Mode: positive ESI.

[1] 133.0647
56.9651: 4.7%
72.9371: 12.5%
73.0646: 1.1%
74.9374: 5.8%
75.0260: 4.3%
79.0539: 2.8% "C6H7+ (C3H2O lost)"
79.9964: 1.1%
87.0441: 4.1%
89.0014: 2.7%
91.0544: 1.3%
103.0539: 2.4% "C8H7+ (CH2O lost)"
105.0697: 47.4% "C8H9+ (CO lost)"
106.0731: 2.7%
113.9635: 6.1%
115.9638: 7.1%
117.9596: 4.7%
133.0646: 100.0% "C9H9O+ precursor"
The ion is C9H9O+. Confidence 1.00. Retention 5.9 min.

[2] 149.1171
59.0493: 55.9% "C3H7O+ (C4H10O2 lost)"
65.0385: 5.2% "C5H5+ (C2H12O3 lost)"
73.0647: 100.0% "C4H9O+ (C3H8O2 lost)"
84.9597: 7.8%
89.9397: 10.9%
93.0333: 6.8%
103.0539: 4.8%
104.0085: 13.7%
105.0332: 9.2%
113.9401: 5.8%
113.9635: 5.7%
121.0283: 39.0%
121.0648: 7.8%
122.0190: 11.4%
130.9660: 15.6%
131.0490: 8.8%
132.0034: 38.9%
135.0438: 9.1%
C7H17O3+; most likely C7H16O3 as [M+H]+. No structure assigned. Class: Organooxygen compounds. Confidence 0.98. Retention 5.9 min.

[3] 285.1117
62.9999: 7.0%
80.0781: 5.2%
98.9843: 9.5%
125.0002: 6.6%
131.0493: 17.3% "C9H7O+ (C8H10O3 lost)"
161.0602: 7.1% "C10H9O2+ (C7H8O2 lost)"
161.0963: 17.1% "C11H13O+ (C6H4O3 lost)"
167.0703: 8.8% "C9H11O3+ (C8H6O lost)"
191.0707: 22.0% "C11H11O3+ (C6H6O lost)"
221.0601: 9.8% "C15H9O2+ (C2H8O2 lost)"
222.9686: 5.6%
225.0906: 47.2% "C15H13O2+ (C2H4O2 lost)"
226.0949: 6.2%
249.1853: 8.7%
253.0851: 100.0% "C16H13O3+ (CH4O lost)"
254.0919: 19.8%
270.0890: 5.7%
285.1120: 42.4% "C17H17O4+ precursor"
The ion is C17H17O4+. Confidence 1.00. Retention 5.9 min.

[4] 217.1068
55.0542: 5.4% "C4H7+ (C6H10O5 lost)"
69.0698: 14.7% "C5H9+ (C5H8O5 lost)"
83.0490: 22.4% "C5H7O+ (C5H10O4 lost)"
83.0854: 2.7%
89.0593: 4.1% "C4H9O2+ (C6H8O3 lost)"
101.0596: 9.0% "C5H9O2+ (C5H8O3 lost)"
111.0439: 49.9% "C6H7O2+ (C4H10O3 lost)"
111.1167: 9.6% "C8H15+ (C2H2O5 lost)"
129.0696: 3.4%
130.9787: 2.0%
155.0700: 100.0% "C8H11O3+ (C2H6O2 lost)"
156.0732: 5.5%
158.9733: 3.5%
173.0806: 80.8% "C8H13O4+ (C2H4O lost)"
174.0836: 4.7%
176.9841: 4.2%
199.0955: 7.5% "C10H15O4+ (H2O lost)"
217.1064: 56.1% "C10H17O5+ precursor"
The ion is C10H17O5+. Confidence 0.99. Retention 6.0 min.

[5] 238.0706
56.9647: 2.9%
59.0491: 14.9% "C3H7O+ (C8H5NO4 lost)"
80.0564: 2.7%
89.0594: 2.6%
91.0540: 3.9%
105.0334: 43.8% "C7H5O+ (C4H7NO4 lost)"
108.0441: 5.0% "C6H6NO+ (C5H6O4 lost)"
132.0913: 2.7%
149.0602: 4.2% "C9H9O2+ (C2H3NO3 lost)"
160.9750: 3.7%
163.0752: 36.9% "C10H11O2+ (CHNO3 lost)"
192.0654: 100.0% "C10H10NO3+ (CH2O2 lost)"
192.1016: 4.8%
193.0681: 3.4%
220.0971: 6.4%
238.0704: 45.5% "C11H12NO5+ precursor"
The ion is C11H12NO5+. Confidence 0.90. Retention 6.0 min.

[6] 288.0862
69.0697: 23.0% "C5H9+"
91.0542: 9.0% "C7H7+ (C8H7NO5 lost)"
95.0491: 8.6% "C6H7O+ (C9H7NO4 lost)"
98.9838: 10.4%
107.0488: 20.9% "C7H7O+ (C8H7NO4 lost)"
111.1167: 27.8%
119.0852: 100.0% "C9H11+ (C6H3NO5 lost)"
133.0649: 23.2% "C9H9O+ (C6H5NO4 lost)"
135.0804: 25.3% "C9H11O+ (C6H3NO4 lost)"
137.0599: 7.8% "C8H9O2+ (C7H5NO3 lost)"
153.0542: 12.1% "C8H9O3+ (C7H5NO2 lost)"
160.9754: 7.0%
161.0597: 22.3% "C10H9O2+ (C5H5NO3 lost)"
167.0704: 30.7% "C9H11O3+ (C6H3NO2 lost)"
183.0679: 6.9%
193.0856: 50.7%
242.0804: 24.4% "C14H12NO3+ (CH2O2 lost)"
288.0849: 43.8% "C15H14NO5+ precursor"
Tentative composition C15H14NO5+. Confidence 0.59. Retention 6.0 min.

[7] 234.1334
83.0490: 5.4% "C5H7O+ (C5H13NO4 lost)"
100.1121: 6.4%
101.0596: 7.6% "C5H9O2+ (C5H11NO3 lost)"
111.0438: 21.5% "C6H7O2+ (C4H13NO3 lost)"
113.9634: 5.3%
144.9951: 5.7%
155.0700: 38.5% "C8H11O3+ (C2H9NO2 lost)"
163.0054: 8.0%
173.0807: 53.3% "C8H13O4+ (C2H7NO lost)"
189.0211: 16.2%
199.0962: 7.7% "C10H15O4+ (H2O + NH3 lost)"
206.0813: 6.1%
207.0312: 3.5%
217.1067: 100.0% "C10H17O5+ (NH3 lost)"
218.1110: 6.5%
The ion is C10H20NO5+. Confidence 1.00. Retention 6.0 min.

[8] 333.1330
137.0596: 98.8% "C8H9O2+ (C10H12O4 lost)"
138.0632: 5.4%
149.0597: 5.0% "C9H9O2+ (C9H12O4 lost)"
162.0546: 4.0%
167.0701: 100.0% "C9H11O3+ (C9H10O3 lost)"
168.0735: 7.0%
208.0602: 28.1%
209.0637: 5.7%
The ion is C18H21O6+. Confidence 1.00. Retention 6.0 min.

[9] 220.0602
57.0699: 10.8%
59.0490: 2.6%
89.0594: 14.7%
119.8336: 2.3%
128.9509: 2.7%
130.0075: 3.8%
130.9663: 3.7%
134.9945: 4.7%
160.0255: 2.7%
192.0651: 74.8% "C10H10NO3+ (CO lost)"
202.0503: 6.5% "C11H8NO3+ (H2O lost)"
220.0597: 100.0% "C11H10NO4+ precursor"
C11H10NO4+; most likely C11H9NO4 as [M+H]+. No structure assigned. Class: Quinolines and derivatives. Confidence 0.98. Retention 6.0 min.
Possible structures for C11H9NO4 [M+H]+ (probability): 32% 4-hydroxy-8-methoxyquinoline-2-carboxylic acid, COc1cccc2c(O)cc(C(=O)O)nc12 | 6% COc1cc(C(=O)O)nc2c(O)cccc12 | 6% 6-Methoxykynurenic acid, COc1ccc2[nH]c(C(=O)O)cc(=O)c2c1 | 3% 7-Methoxy-4-oxo-1,4-dihydroquinoline-2-carboxylic acid, COc1ccc2c(=O)cc(C(=O)O)[nH]c2c1 | 53% none of these

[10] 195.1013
81.0334: 100.0% "C5H5O+ (C6H10O2 lost)"
83.9297: 8.4%
89.0595: 21.5%
107.0490: 10.6% "C7H7O+ (C4H8O2 lost)"
108.9614: 10.1%
109.0282: 29.9% "C6H5O2+ (C5H10O lost)"
109.9585: 14.6%
113.9401: 22.5%
113.9636: 19.2%
126.9720: 9.3%
131.9510: 7.8%
135.0439: 17.8% "C8H7O2+ (C3H8O lost)"
154.9666: 10.4%
163.0387: 14.4%
163.0750: 67.6% "C10H11O2+ (CH4O lost)"
167.0707: 7.6% "C9H11O3+ (C2H4 lost)"
177.0551: 10.2%
177.0910: 22.2% "C11H13O2+ (H2O lost)"
C11H15O3+; most likely C11H14O3 as [M+H]+. No structure assigned. Confidence 0.91. Retention 6.1 min.

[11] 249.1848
114.0910: 4.1%
117.0693: 2.9%
118.0775: 26.3% "C9H10+•"
133.0644: 3.6%
133.1008: 3.5%
160.1245: 6.4%
161.0958: 100.0% "C11H13O+ (C5H12O lost)"
162.0986: 5.5%
176.1199: 6.1%
204.0653: 19.1%
222.0756: 2.9%
232.0600: 10.9%
C16H25O2+; most likely C16H24O2 as [M+H]+. No structure assigned. Class: Organooxygen compounds. Confidence 0.90. Retention 6.1 min.

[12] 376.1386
162.0547: 12.3% "C9H8NO2+"
208.0601: 100.0% "C10H10NO4+ (C9H12O3 lost)"
209.0641: 5.1%
252.0497: 2.6%
330.0963: 15.6% "C17H16NO6+ (C2H6O lost)"
The ion is C19H22NO7+. Confidence 0.97. Retention 6.1 min.

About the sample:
The study covers: Aspergillaceae sp., Meruliaceae sp.
Mass spectrometer: Q Exactive Plus
Extract: 50/50 methanol/water
Material: unwetted wood shavings
Study: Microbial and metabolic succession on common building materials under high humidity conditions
